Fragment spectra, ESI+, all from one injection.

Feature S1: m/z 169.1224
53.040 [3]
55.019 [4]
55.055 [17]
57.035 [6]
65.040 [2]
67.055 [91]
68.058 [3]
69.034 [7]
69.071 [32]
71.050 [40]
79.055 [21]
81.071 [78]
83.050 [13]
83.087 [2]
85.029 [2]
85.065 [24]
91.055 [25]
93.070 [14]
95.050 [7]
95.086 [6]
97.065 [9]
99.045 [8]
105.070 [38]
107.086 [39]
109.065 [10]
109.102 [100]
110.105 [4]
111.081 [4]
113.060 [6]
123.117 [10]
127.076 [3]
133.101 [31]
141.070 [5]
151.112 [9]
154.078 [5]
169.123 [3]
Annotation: Ion formula C10H17O2+; adduct and structure open. Energy setting: 27.5.
Assigned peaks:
  m/z 55.055 C4H7+
  m/z 57.035 C3H5O+
  m/z 67.055 C5H7+
  m/z 69.034 C4H5O+
  m/z 69.071 C5H9+
  m/z 71.050 C4H7O+
  m/z 79.055 C6H7+
  m/z 81.071 C6H9+
  m/z 83.050 C5H7O+
  m/z 85.065 C5H9O+
  m/z 91.055 C7H7+
  m/z 93.070 C7H9+
  m/z 95.050 C6H7O+
  m/z 95.086 C7H11+
  m/z 97.065 C6H9O+
  m/z 99.045 C5H7O2+
  m/z 105.070 C8H9+
  m/z 107.086 C8H11+
  m/z 109.065 C7H9O+
  m/z 109.102 C8H13+
  m/z 111.081 C7H11O+
  m/z 113.060 C6H9O2+
  m/z 123.117 C9H15+
  m/z 133.101 C10H13+
  m/z 151.112 C10H15O+
  m/z 169.123 precursor

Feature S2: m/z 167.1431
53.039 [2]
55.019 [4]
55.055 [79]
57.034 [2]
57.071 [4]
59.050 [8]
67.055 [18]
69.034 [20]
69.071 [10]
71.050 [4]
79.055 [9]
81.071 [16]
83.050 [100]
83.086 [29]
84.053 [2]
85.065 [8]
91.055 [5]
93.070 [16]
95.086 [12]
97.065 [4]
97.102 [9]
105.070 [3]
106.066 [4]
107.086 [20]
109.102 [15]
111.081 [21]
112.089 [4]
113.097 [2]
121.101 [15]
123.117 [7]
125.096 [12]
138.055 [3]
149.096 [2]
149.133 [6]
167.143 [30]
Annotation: Likely formula C11H18O ([M+H]+, ion C11H19O+). Energy setting: 27.5.
Assigned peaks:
  m/z 55.055 C4H7+
  m/z 57.071 C4H9+
  m/z 59.050 C3H7O+
  m/z 67.055 C5H7+
  m/z 69.034 C4H5O+
  m/z 69.071 C5H9+
  m/z 71.050 C4H7O+
  m/z 79.055 C6H7+
  m/z 81.071 C6H9+
  m/z 83.050 C5H7O+
  m/z 83.086 C6H11+
  m/z 85.065 C5H9O+
  m/z 91.055 C7H7+
  m/z 93.070 C7H9+
  m/z 95.086 C7H11+
  m/z 97.065 C6H9O+
  m/z 97.102 C7H13+
  m/z 107.086 C8H11+
  m/z 109.102 C8H13+
  m/z 111.081 C7H11O+
  m/z 121.101 C9H13+
  m/z 123.117 C9H15+
  m/z 125.096 C8H13O+
  m/z 149.133 C11H17+
  m/z 167.143 precursor

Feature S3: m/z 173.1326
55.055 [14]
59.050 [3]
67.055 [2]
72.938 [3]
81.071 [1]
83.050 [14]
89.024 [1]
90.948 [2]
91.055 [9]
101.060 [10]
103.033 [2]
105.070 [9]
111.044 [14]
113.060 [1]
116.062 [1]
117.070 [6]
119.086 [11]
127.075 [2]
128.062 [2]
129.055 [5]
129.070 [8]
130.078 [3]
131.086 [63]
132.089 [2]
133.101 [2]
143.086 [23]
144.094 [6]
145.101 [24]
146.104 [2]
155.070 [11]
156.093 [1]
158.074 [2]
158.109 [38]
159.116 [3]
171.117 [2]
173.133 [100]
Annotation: Ion formula C13H17+; adduct and structure open. Energy setting: 27.5.
Assigned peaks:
  m/z 55.055 C4H7+
  m/z 91.055 C7H7+
  m/z 105.070 C8H9+
  m/z 117.070 C9H9+
  m/z 119.086 C9H11+
  m/z 129.070 C10H9+
  m/z 131.086 C10H11+
  m/z 143.086 C11H11+
  m/z 145.101 C11H13+
  m/z 158.109 C12H14+•
  m/z 173.133 precursor

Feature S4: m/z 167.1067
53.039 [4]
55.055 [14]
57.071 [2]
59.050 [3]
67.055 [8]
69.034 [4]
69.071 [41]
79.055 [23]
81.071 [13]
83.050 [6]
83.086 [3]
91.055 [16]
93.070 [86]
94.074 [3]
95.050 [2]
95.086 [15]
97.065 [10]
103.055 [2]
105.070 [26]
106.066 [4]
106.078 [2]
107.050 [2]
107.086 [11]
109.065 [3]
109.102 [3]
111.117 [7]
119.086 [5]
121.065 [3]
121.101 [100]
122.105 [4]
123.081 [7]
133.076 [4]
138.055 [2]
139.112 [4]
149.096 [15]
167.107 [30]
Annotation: Likely formula C10H14O2 ([M+H]+, ion C10H15O2+). Energy setting: 27.5.
Chance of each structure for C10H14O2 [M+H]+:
  Nepetalactone, CC1=COC(=O)C2C(C)CCC12: 8%
  3-propan-2-ylidene-5-prop-1-en-2-yloxolan-2-one, C=C(C)C1CC(=C(C)C)C(=O)O1: 8%
  Mintlactone, CC1=C2CCC(C)CC2OC1=O: 4%
  2,4-dimethyl-3-(2-methylprop-1-enyl)-2H-furan-5-one, CC(C)=CC1=C(C)C(=O)OC1C: 4%
  something else: 76%
Assigned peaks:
  m/z 55.055 C4H7+
  m/z 67.055 C5H7+
  m/z 69.071 C5H9+
  m/z 79.055 C6H7+
  m/z 81.071 C6H9+
  m/z 83.050 C5H7O+
  m/z 91.055 C7H7+
  m/z 93.070 C7H9+
  m/z 95.086 C7H11+
  m/z 97.065 C6H9O+
  m/z 105.070 C8H9+
  m/z 107.086 C8H11+
  m/z 111.117 C8H15+
  m/z 119.086 C9H11+
  m/z 121.101 C9H13+
  m/z 123.081 C8H11O+
  m/z 149.096 C10H13O+
  m/z 167.107 precursor

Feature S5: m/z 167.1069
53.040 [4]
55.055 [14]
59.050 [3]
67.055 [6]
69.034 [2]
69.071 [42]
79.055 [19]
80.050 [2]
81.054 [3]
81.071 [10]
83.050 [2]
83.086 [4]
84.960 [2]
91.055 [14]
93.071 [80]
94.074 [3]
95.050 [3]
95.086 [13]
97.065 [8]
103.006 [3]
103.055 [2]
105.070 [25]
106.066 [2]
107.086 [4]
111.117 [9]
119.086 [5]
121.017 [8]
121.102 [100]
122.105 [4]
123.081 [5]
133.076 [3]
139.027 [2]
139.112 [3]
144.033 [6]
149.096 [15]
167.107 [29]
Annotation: Likely formula C10H14O2 ([M+H]+, ion C10H15O2+). Energy setting: 27.5.
Chance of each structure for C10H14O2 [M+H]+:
  Nepetalactone, CC1=COC(=O)C2C(C)CCC12: 8%
  3-propan-2-ylidene-5-prop-1-en-2-yloxolan-2-one, C=C(C)C1CC(=C(C)C)C(=O)O1: 8%
  Mintlactone, CC1=C2CCC(C)CC2OC1=O: 4%
  2,4-dimethyl-3-(2-methylprop-1-enyl)-2H-furan-5-one, CC(C)=CC1=C(C)C(=O)OC1C: 4%
  something else: 76%
Assigned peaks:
  m/z 55.055 C4H7+
  m/z 67.055 C5H7+
  m/z 69.071 C5H9+
  m/z 79.055 C6H7+
  m/z 81.071 C6H9+
  m/z 91.055 C7H7+
  m/z 93.071 C7H9+
  m/z 95.086 C7H11+
  m/z 97.065 C6H9O+
  m/z 105.070 C8H9+
  m/z 107.086 C8H11+
  m/z 111.117 C8H15+
  m/z 119.086 C9H11+
  m/z 121.102 C9H13+
  m/z 123.081 C8H11O+
  m/z 149.096 C10H13O+
  m/z 167.107 precursor

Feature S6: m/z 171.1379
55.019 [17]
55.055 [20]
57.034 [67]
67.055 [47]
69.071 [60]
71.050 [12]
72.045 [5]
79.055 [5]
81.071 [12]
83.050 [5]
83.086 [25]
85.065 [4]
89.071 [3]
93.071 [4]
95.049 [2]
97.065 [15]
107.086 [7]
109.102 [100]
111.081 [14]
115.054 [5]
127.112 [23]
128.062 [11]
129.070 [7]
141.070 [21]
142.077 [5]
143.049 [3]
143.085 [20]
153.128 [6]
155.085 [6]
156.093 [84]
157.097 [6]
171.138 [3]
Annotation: Likely formula C10H18O2 ([M+H]+, ion C10H19O2+). Energy setting: 27.5.
Assigned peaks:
  m/z 55.019 C3H3O+
  m/z 55.055 C4H7+
  m/z 57.034 C3H5O+
  m/z 67.055 C5H7+
  m/z 69.071 C5H9+
  m/z 71.050 C4H7O+
  m/z 79.055 C6H7+
  m/z 81.071 C6H9+
  m/z 83.050 C5H7O+
  m/z 83.086 C6H11+
  m/z 93.071 C7H9+
  m/z 97.065 C6H9O+
  m/z 107.086 C8H11+
  m/z 109.102 C8H13+
  m/z 111.081 C7H11O+
  m/z 127.112 C8H15O+
  m/z 153.128 C10H17O+
  m/z 171.138 precursor

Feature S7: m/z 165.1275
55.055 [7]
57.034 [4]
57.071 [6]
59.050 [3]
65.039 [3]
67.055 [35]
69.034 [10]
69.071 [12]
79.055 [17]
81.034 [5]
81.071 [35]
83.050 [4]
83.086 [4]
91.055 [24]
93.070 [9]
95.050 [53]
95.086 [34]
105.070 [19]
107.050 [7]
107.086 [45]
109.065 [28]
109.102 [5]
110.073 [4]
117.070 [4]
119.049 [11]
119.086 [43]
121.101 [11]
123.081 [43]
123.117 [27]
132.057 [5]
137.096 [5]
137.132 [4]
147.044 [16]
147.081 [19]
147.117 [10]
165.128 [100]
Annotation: Ion formula C11H17O+; adduct and structure open. Energy setting: 27.5.
Assigned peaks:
  m/z 55.055 C4H7+
  m/z 57.034 C3H5O+
  m/z 57.071 C4H9+
  m/z 59.050 C3H7O+
  m/z 65.039 C5H5+
  m/z 67.055 C5H7+
  m/z 69.034 C4H5O+
  m/z 69.071 C5H9+
  m/z 79.055 C6H7+
  m/z 81.034 C5H5O+
  m/z 81.071 C6H9+
  m/z 83.050 C5H7O+
  m/z 83.086 C6H11+
  m/z 91.055 C7H7+
  m/z 93.070 C7H9+
  m/z 95.050 C6H7O+
  m/z 95.086 C7H11+
  m/z 105.070 C8H9+
  m/z 107.050 C7H7O+
  m/z 107.086 C8H11+
  m/z 109.065 C7H9O+
  m/z 109.102 C8H13+
  m/z 117.070 C9H9+
  m/z 119.086 C9H11+
  m/z 121.101 C9H13+
  m/z 123.081 C8H11O+
  m/z 123.117 C9H15+
  m/z 137.096 C9H13O+
  m/z 137.132 C10H17+
  m/z 147.117 C11H15+
  m/z 165.128 precursor

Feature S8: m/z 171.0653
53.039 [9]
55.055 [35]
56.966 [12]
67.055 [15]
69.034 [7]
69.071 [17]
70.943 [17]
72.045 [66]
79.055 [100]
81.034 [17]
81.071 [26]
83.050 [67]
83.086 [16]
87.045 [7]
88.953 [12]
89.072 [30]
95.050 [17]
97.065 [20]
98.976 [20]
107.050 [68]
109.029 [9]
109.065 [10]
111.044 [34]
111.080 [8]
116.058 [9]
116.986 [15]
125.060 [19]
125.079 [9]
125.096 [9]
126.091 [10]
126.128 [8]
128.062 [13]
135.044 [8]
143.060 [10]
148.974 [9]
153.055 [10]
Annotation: Ion formula C8H11O4+; adduct and structure open. Energy setting: 27.5.
Assigned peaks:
  m/z 53.039 C4H5+
  m/z 55.055 C4H7+
  m/z 67.055 C5H7+
  m/z 69.034 C4H5O+
  m/z 69.071 C5H9+
  m/z 79.055 C6H7+
  m/z 81.034 C5H5O+
  m/z 81.071 C6H9+
  m/z 83.050 C5H7O+
  m/z 83.086 C6H11+
  m/z 87.045 C4H7O2+
  m/z 95.050 C6H7O+
  m/z 97.065 C6H9O+
  m/z 107.050 C7H7O+
  m/z 109.029 C6H5O2+
  m/z 109.065 C7H9O+
  m/z 111.044 C6H7O2+
  m/z 125.060 C7H9O2+
  m/z 135.044 C8H7O2+
  m/z 153.055 C8H9O3+

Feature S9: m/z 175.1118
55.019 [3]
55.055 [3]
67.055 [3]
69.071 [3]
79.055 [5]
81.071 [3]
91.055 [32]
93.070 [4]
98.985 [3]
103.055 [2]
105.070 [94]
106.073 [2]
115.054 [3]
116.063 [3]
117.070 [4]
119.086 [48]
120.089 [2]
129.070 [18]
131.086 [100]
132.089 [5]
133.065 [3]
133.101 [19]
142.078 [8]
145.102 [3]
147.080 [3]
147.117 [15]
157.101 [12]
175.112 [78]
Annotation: Ion formula C12H15O+; adduct and structure open. Energy setting: 27.5.
Assigned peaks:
  m/z 79.055 C6H7+
  m/z 91.055 C7H7+
  m/z 105.070 C8H9+
  m/z 119.086 C9H11+
  m/z 129.070 C10H9+
  m/z 131.086 C10H11+
  m/z 133.101 C10H13+
  m/z 147.117 C11H15+
  m/z 157.101 C12H13+
  m/z 175.112 precursor

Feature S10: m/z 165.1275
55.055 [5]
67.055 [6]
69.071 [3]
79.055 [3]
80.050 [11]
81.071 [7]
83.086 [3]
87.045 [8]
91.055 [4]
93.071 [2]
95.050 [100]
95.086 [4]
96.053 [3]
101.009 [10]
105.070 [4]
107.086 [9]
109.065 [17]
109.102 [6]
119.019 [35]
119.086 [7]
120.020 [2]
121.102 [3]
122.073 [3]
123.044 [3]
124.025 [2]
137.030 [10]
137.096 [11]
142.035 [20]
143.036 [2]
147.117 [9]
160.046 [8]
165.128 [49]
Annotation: Ion formula C11H17O+; adduct and structure open. Energy setting: 27.5.
Assigned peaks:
  m/z 55.055 C4H7+
  m/z 67.055 C5H7+
  m/z 81.071 C6H9+
  m/z 91.055 C7H7+
  m/z 95.050 C6H7O+
  m/z 107.086 C8H11+
  m/z 109.065 C7H9O+
  m/z 109.102 C8H13+
  m/z 119.086 C9H11+
  m/z 137.096 C9H13O+
  m/z 147.117 C11H15+
  m/z 165.128 precursor

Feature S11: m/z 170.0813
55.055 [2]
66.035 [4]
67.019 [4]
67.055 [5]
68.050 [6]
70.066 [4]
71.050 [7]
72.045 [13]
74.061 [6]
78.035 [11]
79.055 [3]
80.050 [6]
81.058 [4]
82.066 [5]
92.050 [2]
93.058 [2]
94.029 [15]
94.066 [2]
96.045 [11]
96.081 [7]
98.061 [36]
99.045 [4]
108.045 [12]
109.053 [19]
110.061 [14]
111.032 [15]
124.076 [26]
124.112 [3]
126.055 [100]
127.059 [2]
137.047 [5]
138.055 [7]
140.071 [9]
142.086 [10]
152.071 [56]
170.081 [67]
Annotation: Ion formula C8H12NO3+; adduct and structure open. Energy setting: 27.5.
Assigned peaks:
  m/z 67.019 C4H3O+
  m/z 67.055 C5H7+
  m/z 68.050 C4H6N+
  m/z 70.066 C4H8N+
  m/z 71.050 C4H7O+
  m/z 72.045 C3H6NO+
  m/z 74.061 C3H8NO+
  m/z 78.035 C5H4N+
  m/z 80.050 C5H6N+
  m/z 82.066 C5H8N+
  m/z 94.029 C5H4NO+
  m/z 96.045 C5H6NO+
  m/z 96.081 C6H10N+
  m/z 98.061 C5H8NO+
  m/z 99.045 C5H7O2+
  m/z 108.045 C6H6NO+
  m/z 109.053 C6H7NO+•
  m/z 110.061 C6H8NO+
  m/z 111.032 C5H5NO2+•
  m/z 124.076 C7H10NO+
  m/z 126.055 C6H8NO2+
  m/z 138.055 C7H8NO2+
  m/z 140.071 C7H10NO2+
  m/z 142.086 C7H12NO2+
  m/z 152.071 C8H10NO2+
  m/z 170.081 precursor

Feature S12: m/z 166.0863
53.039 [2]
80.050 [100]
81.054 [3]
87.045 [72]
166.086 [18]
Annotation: Ion formula C9H12NO2+; adduct and structure open. Energy setting: 27.5.
Assigned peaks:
  m/z 80.050 C5H6N+
  m/z 87.045 C4H7O2+
  m/z 166.086 precursor

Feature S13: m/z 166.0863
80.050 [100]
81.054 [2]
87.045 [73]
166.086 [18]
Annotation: Ion formula C9H12NO2+; adduct and structure open. Energy setting: 27.5.
Assigned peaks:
  m/z 80.050 C5H6N+
  m/z 87.045 C4H7O2+
  m/z 166.086 precursor

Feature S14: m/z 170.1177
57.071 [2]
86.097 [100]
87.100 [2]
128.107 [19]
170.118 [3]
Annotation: Ion formula C9H16NO2+; adduct and structure open. Energy setting: 27.5.
Chance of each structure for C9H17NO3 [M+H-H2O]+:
  3-[acetyl(butyl)amino]propanoic acid, CCCCN(CCC(=O)O)C(C)=O: 10%
  something else: 90%
Assigned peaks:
  m/z 86.097 C5H12N+
  m/z 128.107 C7H14NO+
  m/z 170.118 precursor

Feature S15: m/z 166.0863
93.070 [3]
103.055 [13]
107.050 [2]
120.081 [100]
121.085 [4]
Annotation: [M+H]+, C9H11NO2, NC(Cc1ccccc1)C(=O)O, Phenylalanine [level 2]. Class: Carboxylic acids and derivatives. Energy setting: 27.5.
Assigned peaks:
  m/z 93.070 C7H9+
  m/z 103.055 C8H7+
  m/z 107.050 C7H7O+
  m/z 120.081 C8H10N+

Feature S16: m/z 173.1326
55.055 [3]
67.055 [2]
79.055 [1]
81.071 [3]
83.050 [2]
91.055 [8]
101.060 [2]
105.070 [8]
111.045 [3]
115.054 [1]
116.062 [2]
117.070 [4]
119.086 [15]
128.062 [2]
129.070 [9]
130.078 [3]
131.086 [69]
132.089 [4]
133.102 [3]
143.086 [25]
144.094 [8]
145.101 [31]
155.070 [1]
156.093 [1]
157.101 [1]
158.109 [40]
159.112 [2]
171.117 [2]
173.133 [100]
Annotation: Ion formula C13H17+; adduct and structure open. Energy setting: 27.5.
Assigned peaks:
  m/z 81.071 C6H9+
  m/z 91.055 C7H7+
  m/z 105.070 C8H9+
  m/z 117.070 C9H9+
  m/z 119.086 C9H11+
  m/z 129.070 C10H9+
  m/z 131.086 C10H11+
  m/z 143.086 C11H11+
  m/z 144.094 C11H12+•
  m/z 145.101 C11H13+
  m/z 158.109 C12H14+•
  m/z 173.133 precursor

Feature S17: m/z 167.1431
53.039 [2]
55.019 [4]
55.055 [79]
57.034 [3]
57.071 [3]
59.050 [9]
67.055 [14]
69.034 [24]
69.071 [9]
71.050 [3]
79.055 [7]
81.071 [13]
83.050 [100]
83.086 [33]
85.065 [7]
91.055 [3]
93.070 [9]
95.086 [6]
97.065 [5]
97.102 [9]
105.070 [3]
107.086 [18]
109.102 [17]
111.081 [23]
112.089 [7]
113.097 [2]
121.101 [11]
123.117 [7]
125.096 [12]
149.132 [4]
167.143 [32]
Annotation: Likely formula C11H18O ([M+H]+, ion C11H19O+). Energy setting: 27.5.
Assigned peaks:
  m/z 55.055 C4H7+
  m/z 59.050 C3H7O+
  m/z 67.055 C5H7+
  m/z 69.034 C4H5O+
  m/z 69.071 C5H9+
  m/z 79.055 C6H7+
  m/z 81.071 C6H9+
  m/z 83.050 C5H7O+
  m/z 83.086 C6H11+
  m/z 85.065 C5H9O+
  m/z 93.070 C7H9+
  m/z 95.086 C7H11+
  m/z 97.065 C6H9O+
  m/z 97.102 C7H13+
  m/z 107.086 C8H11+
  m/z 109.102 C8H13+
  m/z 111.081 C7H11O+
  m/z 121.101 C9H13+
  m/z 123.117 C9H15+
  m/z 125.096 C8H13O+
  m/z 149.132 C11H17+
  m/z 167.143 precursor

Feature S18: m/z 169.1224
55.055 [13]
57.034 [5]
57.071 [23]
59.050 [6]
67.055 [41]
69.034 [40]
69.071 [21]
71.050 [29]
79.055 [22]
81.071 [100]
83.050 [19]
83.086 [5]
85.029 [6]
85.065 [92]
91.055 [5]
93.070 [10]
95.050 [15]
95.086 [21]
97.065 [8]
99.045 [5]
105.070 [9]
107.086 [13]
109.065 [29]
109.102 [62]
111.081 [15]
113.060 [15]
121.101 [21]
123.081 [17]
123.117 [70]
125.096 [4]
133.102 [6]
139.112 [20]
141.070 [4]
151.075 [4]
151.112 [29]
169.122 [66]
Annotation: Ion formula C10H17O2+; adduct and structure open. Energy setting: 27.5.
Assigned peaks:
  m/z 55.055 C4H7+
  m/z 57.034 C3H5O+
  m/z 57.071 C4H9+
  m/z 59.050 C3H7O+
  m/z 67.055 C5H7+
  m/z 69.034 C4H5O+
  m/z 69.071 C5H9+
  m/z 71.050 C4H7O+
  m/z 79.055 C6H7+
  m/z 81.071 C6H9+
  m/z 83.050 C5H7O+
  m/z 83.086 C6H11+
  m/z 85.029 C4H5O2+
  m/z 85.065 C5H9O+
  m/z 91.055 C7H7+
  m/z 93.070 C7H9+
  m/z 95.050 C6H7O+
  m/z 95.086 C7H11+
  m/z 97.065 C6H9O+
  m/z 99.045 C5H7O2+
  m/z 105.070 C8H9+
  m/z 107.086 C8H11+
  m/z 109.065 C7H9O+
  m/z 109.102 C8H13+
  m/z 111.081 C7H11O+
  m/z 113.060 C6H9O2+
  m/z 121.101 C9H13+
  m/z 123.081 C8H11O+
  m/z 123.117 C9H15+
  m/z 125.096 C8H13O+
  m/z 133.102 C10H13+
  m/z 139.112 C9H15O+
  m/z 151.112 C10H15O+
  m/z 169.122 precursor

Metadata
Study organism: Lygodium japonicum
Acquired on: Q Exactive
Project: Reference metabolome of Lygodium japonicum, several tissues, redundant spectra removed
